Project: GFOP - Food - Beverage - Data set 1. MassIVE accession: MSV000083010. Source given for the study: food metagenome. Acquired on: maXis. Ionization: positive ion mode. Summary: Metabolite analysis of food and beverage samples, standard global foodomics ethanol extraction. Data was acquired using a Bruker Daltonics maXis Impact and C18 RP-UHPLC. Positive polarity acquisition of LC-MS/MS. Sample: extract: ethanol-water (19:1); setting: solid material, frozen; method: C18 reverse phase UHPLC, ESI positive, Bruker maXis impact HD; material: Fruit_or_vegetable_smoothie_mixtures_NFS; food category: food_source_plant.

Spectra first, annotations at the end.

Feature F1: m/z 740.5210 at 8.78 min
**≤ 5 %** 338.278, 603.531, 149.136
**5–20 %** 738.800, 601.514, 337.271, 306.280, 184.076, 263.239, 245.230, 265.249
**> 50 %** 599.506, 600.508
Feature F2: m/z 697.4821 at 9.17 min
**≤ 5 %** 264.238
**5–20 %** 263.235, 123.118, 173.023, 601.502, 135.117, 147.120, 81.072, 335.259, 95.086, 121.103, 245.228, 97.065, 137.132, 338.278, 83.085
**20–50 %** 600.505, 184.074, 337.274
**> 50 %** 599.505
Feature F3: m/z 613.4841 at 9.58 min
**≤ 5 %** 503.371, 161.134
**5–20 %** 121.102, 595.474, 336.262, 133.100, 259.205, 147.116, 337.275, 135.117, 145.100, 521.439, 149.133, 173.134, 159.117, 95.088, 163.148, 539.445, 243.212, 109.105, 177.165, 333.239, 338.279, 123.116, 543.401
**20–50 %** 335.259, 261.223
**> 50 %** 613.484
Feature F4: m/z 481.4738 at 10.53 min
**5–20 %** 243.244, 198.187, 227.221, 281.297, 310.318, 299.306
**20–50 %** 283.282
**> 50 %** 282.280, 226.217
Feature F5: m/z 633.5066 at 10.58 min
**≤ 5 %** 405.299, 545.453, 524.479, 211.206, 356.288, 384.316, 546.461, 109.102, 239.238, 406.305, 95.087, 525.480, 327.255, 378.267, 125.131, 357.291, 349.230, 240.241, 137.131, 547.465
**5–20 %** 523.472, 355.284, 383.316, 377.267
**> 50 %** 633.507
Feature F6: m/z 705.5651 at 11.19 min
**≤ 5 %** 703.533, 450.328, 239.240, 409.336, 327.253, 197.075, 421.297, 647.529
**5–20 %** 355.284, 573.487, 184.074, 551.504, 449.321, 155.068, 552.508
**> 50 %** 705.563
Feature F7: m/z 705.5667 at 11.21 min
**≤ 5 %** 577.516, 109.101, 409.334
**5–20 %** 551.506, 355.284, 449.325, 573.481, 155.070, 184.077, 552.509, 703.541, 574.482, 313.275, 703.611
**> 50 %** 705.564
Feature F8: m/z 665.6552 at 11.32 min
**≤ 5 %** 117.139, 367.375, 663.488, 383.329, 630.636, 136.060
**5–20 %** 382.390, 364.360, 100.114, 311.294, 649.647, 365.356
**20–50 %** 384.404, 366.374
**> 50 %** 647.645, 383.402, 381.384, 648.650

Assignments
F1 (740.5210): Composition C41H75NO8P+; not identified further. Likely class: Glycerophospholipids.
Peaks:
- m/z 599.506 C39H67O4+
- m/z 306.280 C20H36NO+
- m/z 263.239 C18H31O+
- m/z 184.076 C12H10NO+
F2 (697.4821): C39H70O8P+; most likely C39H69O8P as [M+H]+. No structure assigned. Likely class: Glycerophospholipids.
Peaks:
- m/z 599.505 C39H67O4+ (loss of H3PO4)
- m/z 337.274 C21H37O3+
- m/z 335.259 C21H35O3+
- m/z 245.228 C18H29+
- m/z 184.074 C9H12O4+•
- m/z 137.132 C10H17+
- m/z 135.117 C10H15+
- m/z 123.118 C9H15+
- m/z 97.065 C6H9O+
- m/z 95.086 C7H11+
- m/z 83.085 C6H11+
F3 (613.4841): C39H65O5+; most likely C39H64O5 as [M+H]+. No structure assigned. Likely class: Glycerolipids.
Peaks:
- m/z 613.484 precursor
- m/z 595.474 C39H63O4+ (loss of H2O)
- m/z 521.439 C36H57O2+ (loss of C3H8O3)
- m/z 337.275 C21H37O3+
- m/z 335.259 C21H35O3+
- m/z 261.223 C18H29O+
- m/z 243.212 C18H27+
- m/z 177.165 C13H21+
- m/z 173.134 C13H17+
- m/z 163.148 C12H19+
- m/z 159.117 C12H15+
- m/z 149.133 C11H17+
- m/z 135.117 C10H15+
- m/z 121.102 C9H13+
F4 (481.4738): C30H61N2O2+; most likely C30H60N2O2 as [M+H]+. No structure assigned.
Peaks:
- m/z 299.306 C18H39N2O+
- m/z 282.280 C18H36NO+
- m/z 281.297 C18H37N2+
- m/z 243.244 C14H31N2O+
- m/z 226.217 C14H28NO+
- m/z 198.187 C12H24NO+
Structure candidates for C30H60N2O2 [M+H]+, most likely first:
- CCCCCCCCCCCCCCCC(=O)NCCNC(=O)CCCCCCCCCCC (in silico): 18%
- something else: 82%
F5 (633.5066): C37H70NaO6+; most likely C37H70O6 as [M+Na]+. No structure assigned. Likely class: Glycerolipids.
Peaks:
- m/z 633.507 precursor
- m/z 405.299 C23H42NaO4+
- m/z 377.267 C21H38NaO4+
- m/z 327.255 C19H35O4+
- m/z 239.238 C16H31O+
- m/z 211.206 C14H27O+
- m/z 109.102 C8H13+
F6 (705.5651): No confident match or formula.
F7 (705.5667): Unassigned.
F8 (665.6552): C42H85N2O3+; most likely C42H84N2O3 as [M+H]+. No structure assigned. Likely class: Fatty Acyls.
Peaks:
- m/z 647.645 C42H83N2O2+ (loss of H2O)
- m/z 383.402 C24H51N2O+
- m/z 381.384 C24H49N2O+
- m/z 366.374 C24H48NO+
- m/z 365.356 C23H45N2O+
- m/z 364.360 C24H46NO+
- m/z 311.294 C20H39O2+
- m/z 117.139 C6H17N2+
Structure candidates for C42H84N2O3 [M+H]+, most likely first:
- CCCCCCCCCCCCCCCCCC(=O)NCCCCCCNC(=O)CCCCCCCCCCC(O)CCCCCC (in silico): 19%
- something else: 81%
